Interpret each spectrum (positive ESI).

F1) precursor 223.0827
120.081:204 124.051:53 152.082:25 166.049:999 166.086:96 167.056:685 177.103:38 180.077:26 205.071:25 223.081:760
[M+H]+ of C9H10N4O3; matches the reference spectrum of CCC(O)c1cnc2[nH]c(=O)[nH]c(=O)c2n1. tR 156 s.
Peak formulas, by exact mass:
124.051: C5H6N3O+
152.082: C7H10N3O+
166.049: C6H6N4O2+•
167.056: C6H7N4O2+
180.077: C8H10N3O2+
223.081: C9H11N4O3+ (precursor)

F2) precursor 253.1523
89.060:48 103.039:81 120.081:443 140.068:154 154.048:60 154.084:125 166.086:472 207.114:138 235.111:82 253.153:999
Likely formula C11H22N2O3 ([M+Na]+, ion C11H22N2NaO3+). Estimated probability 0.95. tR 147 s.
Peak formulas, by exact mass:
103.039: C4H7O3+
120.081: C8H10N+
140.068: C5H11NNaO2+
154.048: C5H9NNaO3+
154.084: C6H13NNaO2+
166.086: C9H12NO2+
253.153: C11H22N2NaO3+ (precursor)

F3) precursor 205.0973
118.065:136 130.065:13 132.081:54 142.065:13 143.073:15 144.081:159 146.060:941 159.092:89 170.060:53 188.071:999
Level 2: Tryptophan | C11H12N2O2 | [M+H]+ | NC(Cc1c[nH]c2ccccc12)C(=O)O The spectrum does not separate it from O=C(O)CNCc1c[nH]c2ccccc12. tR 153 s.
Peak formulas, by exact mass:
118.065: C8H8N+
130.065: C9H8N+
132.081: C9H10N+
142.065: C10H8N+
144.081: C10H10N+
146.060: C9H8NO+
159.092: C10H11N2+
170.060: C11H8NO+
188.071: C11H10NO2+

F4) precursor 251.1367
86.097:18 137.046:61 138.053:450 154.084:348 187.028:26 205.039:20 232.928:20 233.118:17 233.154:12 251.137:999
Likely formula C11H20N2O3 ([M+Na]+, ion C11H20N2NaO3+). Estimated probability 0.98. tR 148 s.
Peak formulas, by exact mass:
86.097: C5H12N+
138.053: C5H9NNaO2+
154.084: C6H13NNaO2+
251.137: C11H20N2NaO3+ (precursor)

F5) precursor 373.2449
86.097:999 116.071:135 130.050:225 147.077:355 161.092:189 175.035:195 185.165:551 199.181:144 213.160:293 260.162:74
Likely formula C17H32N4O5 ([M+H]+, ion C17H33N4O5+). Estimated probability 0.95. tR 151 s.
Peak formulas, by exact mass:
86.097: C5H12N+
116.071: C5H10NO2+
130.050: C5H8NO3+
147.077: C5H11N2O3+
161.092: C6H13N2O3+
175.035: C5H7N2O5+
185.165: C10H21N2O+
199.181: C11H23N2O+
213.160: C11H21N2O2+

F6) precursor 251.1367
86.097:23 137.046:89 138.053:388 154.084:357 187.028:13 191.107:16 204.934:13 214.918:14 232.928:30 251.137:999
Likely formula C11H20N2O3 ([M+Na]+, ion C11H20N2NaO3+). Estimated probability 0.98. tR 154 s.
Peak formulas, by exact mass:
86.097: C5H12N+
138.053: C5H9NNaO2+
154.084: C6H13NNaO2+
251.137: C11H20N2NaO3+ (precursor)

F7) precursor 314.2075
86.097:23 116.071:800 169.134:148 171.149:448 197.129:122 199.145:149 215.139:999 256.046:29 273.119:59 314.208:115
Likely formula C15H27N3O4 ([M+H]+, ion C15H28N3O4+). Estimated probability 0.98. tR 156 s.
Peak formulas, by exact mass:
116.071: C5H10NO2+
169.134: C9H17N2O+
171.149: C9H19N2O+
197.129: C10H17N2O2+
199.145: C10H19N2O2+
215.139: C10H19N2O3+
314.208: C15H28N3O4+ (precursor)
Structure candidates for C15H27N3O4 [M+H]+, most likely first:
Val-Val-Pro, CC(C)C(N)C(=O)NC(C(=O)N1CCCC1C(=O)O)C(C)C, p=0.30
Val-Pro-Val, CC(C)C(N)C(=O)N1CCCC1C(=O)NC(C(=O)O)C(C)C, p=0.04
other, p=0.66

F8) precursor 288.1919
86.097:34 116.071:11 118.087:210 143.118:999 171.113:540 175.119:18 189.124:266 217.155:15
Likely formula C13H25N3O4 ([M+H]+, ion C13H26N3O4+). Estimated probability 0.91. tR 151 s.
Peak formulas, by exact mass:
118.087: C5H12NO2+
143.118: C7H15N2O+
171.113: C8H15N2O2+
189.124: C8H17N2O3+
Structure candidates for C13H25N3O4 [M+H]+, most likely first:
Gly-Ile-Val, CCC(C)C(NC(=O)CN)C(=O)NC(C(=O)O)C(C)C, p=0.23
Gly-Leu-Val, CC(C)CC(NC(=O)CN)C(=O)NC(C(=O)O)C(C)C, p=0.07
other, p=0.70

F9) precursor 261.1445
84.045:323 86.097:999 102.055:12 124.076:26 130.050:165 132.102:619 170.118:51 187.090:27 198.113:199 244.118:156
[M+H]+, C11H20N2O5, CC(C)CC(NC(=O)CCC(N)C(=O)O)C(=O)O, gamma-Glutamylleucine [level 2] Regioisomers cannot be ruled out by MS2. tR 147 s.
Peak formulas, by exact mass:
84.045: C4H6NO+
86.097: C5H12N+
102.055: C4H8NO2+
130.050: C5H8NO3+
132.102: C6H14NO2+
170.118: C9H16NO2+
198.113: C10H16NO3+
244.118: C11H18NO5+

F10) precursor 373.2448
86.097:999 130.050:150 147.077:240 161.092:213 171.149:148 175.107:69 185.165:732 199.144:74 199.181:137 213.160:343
Likely formula C17H32N4O5 ([M+H]+, ion C17H33N4O5+). Estimated probability 0.93. tR 157 s.
Peak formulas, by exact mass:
86.097: C5H12N+
130.050: C5H8NO3+
147.077: C5H11N2O3+
161.092: C6H13N2O3+
171.149: C9H19N2O+
175.107: C7H15N2O3+
185.165: C10H21N2O+
199.144: C10H19N2O2+
199.181: C11H23N2O+
213.160: C11H21N2O2+
Structure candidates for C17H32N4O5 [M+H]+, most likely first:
CCC(C)C(NC(=O)C(N)C(C)C)C(=O)NC(C)C(=O)NC(C)C(=O)O (in silico), p=0.15
other, p=0.85

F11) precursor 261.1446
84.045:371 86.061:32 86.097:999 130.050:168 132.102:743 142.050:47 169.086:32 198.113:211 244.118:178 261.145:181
C11H20N2O5, seen as [M+H]+. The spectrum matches gamma-Glutamylleucine, CC(C)CC(NC(=O)CCC(N)C(=O)O)C(=O)O (MSI level 2). Stereochemistry is not determined. tR 159 s.
Peak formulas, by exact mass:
84.045: C4H6NO+
86.061: C4H8NO+
86.097: C5H12N+
130.050: C5H8NO3+
132.102: C6H14NO2+
142.050: C6H8NO3+
169.086: C9H13O3+
198.113: C10H16NO3+
244.118: C11H18NO5+
261.145: C11H21N2O5+ (precursor)

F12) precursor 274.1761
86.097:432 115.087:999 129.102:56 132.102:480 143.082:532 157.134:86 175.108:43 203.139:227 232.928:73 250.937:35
Likely formula C12H23N3O4 ([M+H]+, ion C12H24N3O4+). Estimated probability 0.99. tR 146 s.
Peak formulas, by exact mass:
86.097: C5H12N+
115.087: C5H11N2O+
129.102: C6H13N2O+
132.102: C6H14NO2+
143.082: C6H11N2O2+
157.134: C8H17N2O+
175.108: C7H15N2O3+
203.139: C9H19N2O3+
Structure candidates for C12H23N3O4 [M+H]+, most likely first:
Ala-Ala-Leu, CC(C)CC(NC(=O)C(C)NC(=O)C(C)N)C(=O)O, p=0.19
Ala-Ala-Ile, CCC(C)C(NC(=O)C(C)NC(=O)C(C)N)C(=O)O, p=0.14
other, p=0.67

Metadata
Source given for the study: environmental samples
Instrument: Q Exactive
Preparation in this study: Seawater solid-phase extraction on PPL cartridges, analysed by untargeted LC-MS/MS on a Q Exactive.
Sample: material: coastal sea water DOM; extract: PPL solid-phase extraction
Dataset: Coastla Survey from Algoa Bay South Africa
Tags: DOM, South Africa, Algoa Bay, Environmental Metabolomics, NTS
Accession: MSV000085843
